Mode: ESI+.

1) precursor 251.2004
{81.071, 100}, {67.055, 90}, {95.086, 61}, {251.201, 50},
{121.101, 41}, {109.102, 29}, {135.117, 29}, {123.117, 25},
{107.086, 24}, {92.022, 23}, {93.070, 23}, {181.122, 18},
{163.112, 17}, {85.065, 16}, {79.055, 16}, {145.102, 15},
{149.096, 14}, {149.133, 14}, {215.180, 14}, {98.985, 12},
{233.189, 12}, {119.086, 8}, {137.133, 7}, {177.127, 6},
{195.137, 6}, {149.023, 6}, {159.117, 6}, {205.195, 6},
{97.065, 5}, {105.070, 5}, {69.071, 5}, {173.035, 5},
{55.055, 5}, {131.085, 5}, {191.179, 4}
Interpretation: Ion formula C16H27O2+; adduct and structure open. Likely class: Fatty Acyls. Estimated probability 1.00. Observed at 448 s.
Assigned peaks: 251.201: precursor | 215.180: C16H23+ | 205.195: C15H25+ | 181.122: C11H17O2+ | 177.127: C12H17O+ | 163.112: C11H15O+ | 149.133: C11H17+ | 149.096: C10H13O+ | 137.133: C10H17+ | 135.117: C10H15+ | 131.085: C10H11+ | 123.117: C9H15+ | 121.101: C9H13+ | 119.086: C9H11+ | 109.102: C8H13+ | 107.086: C8H11+ | 105.070: C8H9+ | 97.065: C6H9O+ | 95.086: C7H11+ | 93.070: C7H9+ | 85.065: C5H9O+ | 81.071: C6H9+ | 79.055: C6H7+ | 69.071: C5H9+ | 67.055: C5H7+ | 55.055: C4H7+

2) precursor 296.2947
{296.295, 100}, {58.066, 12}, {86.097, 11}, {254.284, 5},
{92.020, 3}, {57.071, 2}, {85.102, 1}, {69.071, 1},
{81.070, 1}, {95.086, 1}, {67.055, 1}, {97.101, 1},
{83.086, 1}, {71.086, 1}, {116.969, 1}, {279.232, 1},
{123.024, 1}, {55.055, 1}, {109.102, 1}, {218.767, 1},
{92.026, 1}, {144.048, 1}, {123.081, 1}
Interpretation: Ion formula C19H38NO+; adduct and structure open. Estimated probability 0.96. Observed at 373 s.
Assigned peaks: 296.295: precursor | 254.284: C17H36N+ | 123.081: C8H11O+ | 109.102: C8H13+ | 97.101: C7H13+ | 95.086: C7H11+ | 86.097: C5H12N+ | 85.102: C6H13+ | 83.086: C6H11+ | 81.070: C6H9+ | 71.086: C5H11+ | 69.071: C5H9+ | 67.055: C5H7+ | 58.066: C3H8N+ | 57.071: C4H9+ | 55.055: C4H7+

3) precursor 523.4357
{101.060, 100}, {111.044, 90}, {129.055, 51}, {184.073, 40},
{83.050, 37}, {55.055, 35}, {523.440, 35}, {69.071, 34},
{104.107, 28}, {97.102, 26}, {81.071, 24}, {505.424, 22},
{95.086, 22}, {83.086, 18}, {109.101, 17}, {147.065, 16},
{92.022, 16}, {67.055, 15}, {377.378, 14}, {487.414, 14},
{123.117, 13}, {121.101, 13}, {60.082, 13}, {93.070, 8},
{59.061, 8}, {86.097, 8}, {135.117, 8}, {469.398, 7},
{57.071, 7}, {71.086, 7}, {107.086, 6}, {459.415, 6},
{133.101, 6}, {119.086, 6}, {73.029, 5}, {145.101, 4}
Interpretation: C32H59O5+ fits the precursor and fragments; [M+H]+ of C32H58O5. Structure not assigned. Observed at 458 s.
Assigned peaks: 523.440: precursor | 377.378: C26H49O+ | 184.073: C9H12O4+• | 147.065: C6H11O4+ | 145.101: C11H13+ | 135.117: C10H15+ | 133.101: C10H13+ | 129.055: C6H9O3+ | 123.117: C9H15+ | 121.101: C9H13+ | 119.086: C9H11+ | 111.044: C6H7O2+ | 109.101: C8H13+ | 107.086: C8H11+ | 101.060: C5H9O2+ | 97.102: C7H13+ | 95.086: C7H11+ | 93.070: C7H9+ | 83.086: C6H11+ | 83.050: C5H7O+ | 81.071: C6H9+ | 73.029: C3H5O2+ | 71.086: C5H11+ | 69.071: C5H9+ | 67.055: C5H7+ | 57.071: C4H9+ | 55.055: C4H7+

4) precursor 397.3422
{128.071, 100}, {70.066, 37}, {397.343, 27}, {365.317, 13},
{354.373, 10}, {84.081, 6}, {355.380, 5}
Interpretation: Best ion formula, uncertain: C23H45N2O3+. Likely class: Carboxylic acids and derivatives. Estimated probability 0.70. Observed at 368 s.
Assigned peaks: 397.343: precursor | 365.317: C22H41N2O2+ | 128.071: C6H10NO2+ | 84.081: C5H10N+ | 70.066: C4H8N+

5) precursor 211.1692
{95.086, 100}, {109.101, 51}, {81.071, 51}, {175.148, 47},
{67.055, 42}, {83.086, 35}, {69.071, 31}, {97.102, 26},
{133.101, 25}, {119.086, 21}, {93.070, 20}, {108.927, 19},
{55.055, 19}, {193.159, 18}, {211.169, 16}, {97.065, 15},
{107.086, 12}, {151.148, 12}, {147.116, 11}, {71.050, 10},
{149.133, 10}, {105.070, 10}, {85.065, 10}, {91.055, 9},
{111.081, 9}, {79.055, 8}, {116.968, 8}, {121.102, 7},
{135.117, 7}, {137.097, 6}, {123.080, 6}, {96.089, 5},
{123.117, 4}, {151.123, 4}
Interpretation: Ion formula C13H23O2+; adduct and structure open. Estimated probability 1.00. Observed at 342 s.
Assigned peaks: 211.169: precursor | 193.159: C13H21O+ | 175.148: C13H19+ | 151.148: C11H19+ | 149.133: C11H17+ | 147.116: C11H15+ | 137.097: C9H13O+ | 135.117: C10H15+ | 133.101: C10H13+ | 123.117: C9H15+ | 123.080: C8H11O+ | 121.102: C9H13+ | 111.081: C7H11O+ | 109.101: C8H13+ | 107.086: C8H11+ | 105.070: C8H9+ | 97.102: C7H13+ | 97.065: C6H9O+ | 95.086: C7H11+ | 93.070: C7H9+ | 91.055: C7H7+ | 85.065: C5H9O+ | 83.086: C6H11+ | 81.071: C6H9+ | 79.055: C6H7+ | 71.050: C4H7O+ | 69.071: C5H9+ | 67.055: C5H7+ | 55.055: C4H7+

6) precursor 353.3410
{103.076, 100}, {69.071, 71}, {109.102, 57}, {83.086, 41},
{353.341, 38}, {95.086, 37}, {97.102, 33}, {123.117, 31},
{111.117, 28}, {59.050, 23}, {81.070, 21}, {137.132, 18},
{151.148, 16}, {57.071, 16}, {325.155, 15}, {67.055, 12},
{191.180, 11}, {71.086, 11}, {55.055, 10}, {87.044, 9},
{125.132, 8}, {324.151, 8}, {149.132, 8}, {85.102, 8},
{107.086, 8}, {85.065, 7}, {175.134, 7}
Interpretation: Ion C23H45O2+, likely [M+H]+ of C23H44O2; structure open. Estimated probability 0.77. Observed at 297 s.
Assigned peaks: 353.341: precursor | 191.180: C14H23+ | 151.148: C11H19+ | 149.132: C11H17+ | 137.132: C10H17+ | 125.132: C9H17+ | 123.117: C9H15+ | 111.117: C8H15+ | 109.102: C8H13+ | 107.086: C8H11+ | 103.076: C5H11O2+ | 97.102: C7H13+ | 95.086: C7H11+ | 87.044: C4H7O2+ | 85.102: C6H13+ | 85.065: C5H9O+ | 83.086: C6H11+ | 81.070: C6H9+ | 71.086: C5H11+ | 69.071: C5H9+ | 67.055: C5H7+ | 59.050: C3H7O+ | 57.071: C4H9+ | 55.055: C4H7+

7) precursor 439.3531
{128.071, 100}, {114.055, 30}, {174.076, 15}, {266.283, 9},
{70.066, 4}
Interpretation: Best ion formula, uncertain: C25H47N2O4+. Estimated probability 0.53. Observed at 494 s.
Assigned peaks: 174.076: C7H12NO4+ | 128.071: C6H10NO2+ | 114.055: C5H8NO2+ | 70.066: C4H8N+

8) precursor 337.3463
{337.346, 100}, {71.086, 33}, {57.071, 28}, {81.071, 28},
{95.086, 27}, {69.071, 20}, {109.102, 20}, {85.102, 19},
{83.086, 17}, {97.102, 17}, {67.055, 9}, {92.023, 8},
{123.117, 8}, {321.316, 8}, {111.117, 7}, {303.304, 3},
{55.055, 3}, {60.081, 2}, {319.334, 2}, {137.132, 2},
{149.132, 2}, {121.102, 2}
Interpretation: Ion formula C23H45O+; adduct and structure open. Estimated probability 0.94. Observed at 563 s.
Assigned peaks: 337.346: precursor | 321.316: C22H41O+ | 149.132: C11H17+ | 137.132: C10H17+ | 123.117: C9H15+ | 121.102: C9H13+ | 111.117: C8H15+ | 109.102: C8H13+ | 97.102: C7H13+ | 95.086: C7H11+ | 85.102: C6H13+ | 83.086: C6H11+ | 81.071: C6H9+ | 71.086: C5H11+ | 69.071: C5H9+ | 67.055: C5H7+ | 57.071: C4H9+ | 55.055: C4H7+
Chance of each structure for C23H46O2 [M+H-H2O]+: 6-Hydroxy-4-tricosanone, CCCCCCCCCCCCCCCCCC(O)CC(=O)CCC 11% | CCCCCCCCCCCCCCCCCCCC(=O)CCCO (in silico) 4% | not listed 85%

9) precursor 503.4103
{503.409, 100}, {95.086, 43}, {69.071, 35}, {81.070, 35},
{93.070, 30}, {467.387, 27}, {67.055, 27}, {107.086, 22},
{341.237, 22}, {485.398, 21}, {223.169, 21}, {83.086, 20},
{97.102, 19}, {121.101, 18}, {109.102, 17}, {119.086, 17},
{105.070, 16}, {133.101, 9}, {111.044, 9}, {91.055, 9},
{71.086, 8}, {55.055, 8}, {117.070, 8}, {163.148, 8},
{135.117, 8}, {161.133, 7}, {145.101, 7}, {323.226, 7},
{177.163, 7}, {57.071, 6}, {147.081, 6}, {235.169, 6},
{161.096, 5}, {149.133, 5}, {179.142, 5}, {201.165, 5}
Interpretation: Ion formula C32H55O4+; adduct and structure open. Estimated probability 0.99. Observed at 420 s.
Assigned peaks: 503.409: precursor | 235.169: C15H23O2+ | 163.148: C12H19+ | 161.133: C12H17+ | 161.096: C11H13O+ | 149.133: C11H17+ | 147.081: C10H11O+ | 145.101: C11H13+ | 135.117: C10H15+ | 133.101: C10H13+ | 121.101: C9H13+ | 119.086: C9H11+ | 117.070: C9H9+ | 111.044: C6H7O2+ | 109.102: C8H13+ | 107.086: C8H11+ | 105.070: C8H9+ | 97.102: C7H13+ | 95.086: C7H11+ | 93.070: C7H9+ | 91.055: C7H7+ | 83.086: C6H11+ | 81.070: C6H9+ | 71.086: C5H11+ | 69.071: C5H9+ | 67.055: C5H7+ | 57.071: C4H9+ | 55.055: C4H7+

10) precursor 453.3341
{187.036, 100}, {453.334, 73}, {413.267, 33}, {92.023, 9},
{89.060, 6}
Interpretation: Ion formula C28H46NaO3+; adduct and structure open. Another ion of the same compound would help confirm this. Estimated probability 0.95. Observed at 637 s.
Assigned peaks: 453.334: precursor | 187.036: C9H8NaO3+

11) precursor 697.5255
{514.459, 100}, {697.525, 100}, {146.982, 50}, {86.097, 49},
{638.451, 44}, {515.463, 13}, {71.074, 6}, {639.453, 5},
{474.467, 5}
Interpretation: Ion formula C37H75N2NaO6P+; adduct and structure open. Likely class: Sphingolipids. Estimated probability 0.99. Observed at 640 s.
Assigned peaks: 697.525: precursor | 514.459: C32H61NNaO2+ | 474.467: C30H61NNaO+ | 146.982: C2H5NaO4P+ | 86.097: C5H12N+

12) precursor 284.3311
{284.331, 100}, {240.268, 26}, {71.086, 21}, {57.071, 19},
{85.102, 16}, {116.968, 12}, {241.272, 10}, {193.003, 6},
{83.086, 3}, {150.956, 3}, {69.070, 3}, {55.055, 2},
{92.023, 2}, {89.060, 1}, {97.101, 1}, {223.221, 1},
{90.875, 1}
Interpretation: Ion formula C19H42N+; adduct and structure open. Estimated probability 1.00. Observed at 336 s.
Assigned peaks: 284.331: precursor | 240.268: C16H34N+ | 97.101: C7H13+ | 85.102: C6H13+ | 83.086: C6H11+ | 71.086: C5H11+ | 69.070: C5H9+ | 57.071: C4H9+ | 55.055: C4H7+

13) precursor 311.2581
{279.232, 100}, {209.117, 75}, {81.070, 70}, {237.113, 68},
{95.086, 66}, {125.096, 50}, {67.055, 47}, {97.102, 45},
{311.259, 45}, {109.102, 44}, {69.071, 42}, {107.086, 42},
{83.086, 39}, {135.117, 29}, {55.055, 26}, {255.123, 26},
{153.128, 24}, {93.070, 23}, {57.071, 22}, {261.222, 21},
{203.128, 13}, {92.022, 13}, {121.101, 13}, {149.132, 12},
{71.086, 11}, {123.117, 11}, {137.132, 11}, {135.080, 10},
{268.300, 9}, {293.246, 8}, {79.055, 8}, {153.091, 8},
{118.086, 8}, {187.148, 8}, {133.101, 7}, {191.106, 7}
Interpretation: Ion formula C19H35O3+; adduct and structure open. Estimated probability 1.00. Observed at 530 s.
Assigned peaks: 311.259: precursor | 279.232: C18H31O2+ | 261.222: C18H29O+ | 153.128: C10H17O+ | 153.091: C9H13O2+ | 137.132: C10H17+ | 135.117: C10H15+ | 135.080: C9H11O+ | 133.101: C10H13+ | 125.096: C8H13O+ | 123.117: C9H15+ | 121.101: C9H13+ | 109.102: C8H13+ | 107.086: C8H11+ | 97.102: C7H13+ | 95.086: C7H11+ | 93.070: C7H9+ | 83.086: C6H11+ | 81.070: C6H9+ | 79.055: C6H7+ | 71.086: C5H11+ | 69.071: C5H9+ | 67.055: C5H7+ | 57.071: C4H9+ | 55.055: C4H7+

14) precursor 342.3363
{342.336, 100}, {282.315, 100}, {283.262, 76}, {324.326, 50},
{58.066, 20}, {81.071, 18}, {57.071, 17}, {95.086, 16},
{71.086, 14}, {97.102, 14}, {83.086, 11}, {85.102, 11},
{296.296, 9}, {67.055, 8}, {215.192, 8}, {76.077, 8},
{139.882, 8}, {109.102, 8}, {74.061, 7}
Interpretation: Ion formula C21H44NO2+; adduct and structure open. Estimated probability 0.99. Observed at 397 s.
Assigned peaks: 342.336: precursor | 324.326: C21H42NO+ | 296.296: C19H38NO+ | 282.315: C19H40N+ | 109.102: C8H13+ | 97.102: C7H13+ | 95.086: C7H11+ | 85.102: C6H13+ | 83.086: C6H11+ | 81.071: C6H9+ | 76.077: C3H10NO+ | 74.061: C3H8NO+ | 71.086: C5H11+ | 67.055: C5H7+ | 58.066: C3H8N+ | 57.071: C4H9+

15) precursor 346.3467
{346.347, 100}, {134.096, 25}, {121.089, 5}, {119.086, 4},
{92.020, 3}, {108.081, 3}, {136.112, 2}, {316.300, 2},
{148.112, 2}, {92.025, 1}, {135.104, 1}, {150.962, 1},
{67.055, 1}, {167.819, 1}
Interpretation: Ion formula C24H44N+; adduct and structure open. Estimated probability 0.99. Observed at 338 s.
Assigned peaks: 346.347: precursor | 316.300: C22H38N+ | 148.112: C10H14N+ | 136.112: C9H14N+ | 134.096: C9H12N+ | 121.089: C8H11N+• | 119.086: C9H11+ | 108.081: C7H10N+ | 67.055: C5H7+

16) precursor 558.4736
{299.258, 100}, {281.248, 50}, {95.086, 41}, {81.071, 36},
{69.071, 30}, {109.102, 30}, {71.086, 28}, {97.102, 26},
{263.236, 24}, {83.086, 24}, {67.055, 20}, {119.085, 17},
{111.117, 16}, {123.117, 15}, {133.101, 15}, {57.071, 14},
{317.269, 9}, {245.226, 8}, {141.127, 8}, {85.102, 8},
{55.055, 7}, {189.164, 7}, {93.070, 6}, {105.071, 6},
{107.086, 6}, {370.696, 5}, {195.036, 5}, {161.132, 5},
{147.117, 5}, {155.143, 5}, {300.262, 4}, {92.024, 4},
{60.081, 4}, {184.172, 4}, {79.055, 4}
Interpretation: Ion C32H64NO6+, likely [M+NH4]+ of C32H60O6; structure open. Estimated probability 0.90. Observed at 385 s.
Assigned peaks: 317.269: C18H37O4+ | 299.258: C18H35O3+ | 281.248: C18H33O2+ | 245.226: C18H29+ | 189.164: C14H21+ | 155.143: C10H19O+ | 147.117: C11H15+ | 141.127: C9H17O+ | 133.101: C10H13+ | 123.117: C9H15+ | 119.085: C9H11+ | 111.117: C8H15+ | 109.102: C8H13+ | 107.086: C8H11+ | 105.071: C8H9+ | 97.102: C7H13+ | 95.086: C7H11+ | 93.070: C7H9+ | 85.102: C6H13+ | 83.086: C6H11+ | 81.071: C6H9+ | 79.055: C6H7+ | 71.086: C5H11+ | 69.071: C5H9+ | 67.055: C5H7+ | 57.071: C4H9+ | 55.055: C4H7+

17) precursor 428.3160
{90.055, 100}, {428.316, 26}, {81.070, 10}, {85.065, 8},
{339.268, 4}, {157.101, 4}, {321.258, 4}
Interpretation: Level 3: related to the [M+H-2H2O]+ ion of Val-HDCA, CC(C)C(NC(=O)CCC(C)C1CCC2C3CC(O)C4CC(O)CCC4(C)C3CCC12C)C(=O)O, with -C2H4 (-28.0313 Da). Ion formula C27H42NO3+. The formula is firmer than the structure. Observed at 348 s.
Assigned peaks: 428.316: precursor | 339.268: C24H35O+ | 321.258: C24H33+ | 157.101: C12H13+ | 90.055: C3H8NO2+ | 85.065: C5H9O+ | 81.070: C6H9+

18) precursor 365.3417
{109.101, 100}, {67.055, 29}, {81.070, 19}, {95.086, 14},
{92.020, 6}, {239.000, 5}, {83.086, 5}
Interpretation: Ion formula C24H45O2+; adduct and structure open. Likely class: Fatty Acyls. Estimated probability 0.97. Observed at 398 s.
Assigned peaks: 109.101: C8H13+ | 95.086: C7H11+ | 83.086: C6H11+ | 81.070: C6H9+ | 67.055: C5H7+

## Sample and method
Organism or sample type: Homo sapiens
Mass spectrometer: Q-Exactive MS
Study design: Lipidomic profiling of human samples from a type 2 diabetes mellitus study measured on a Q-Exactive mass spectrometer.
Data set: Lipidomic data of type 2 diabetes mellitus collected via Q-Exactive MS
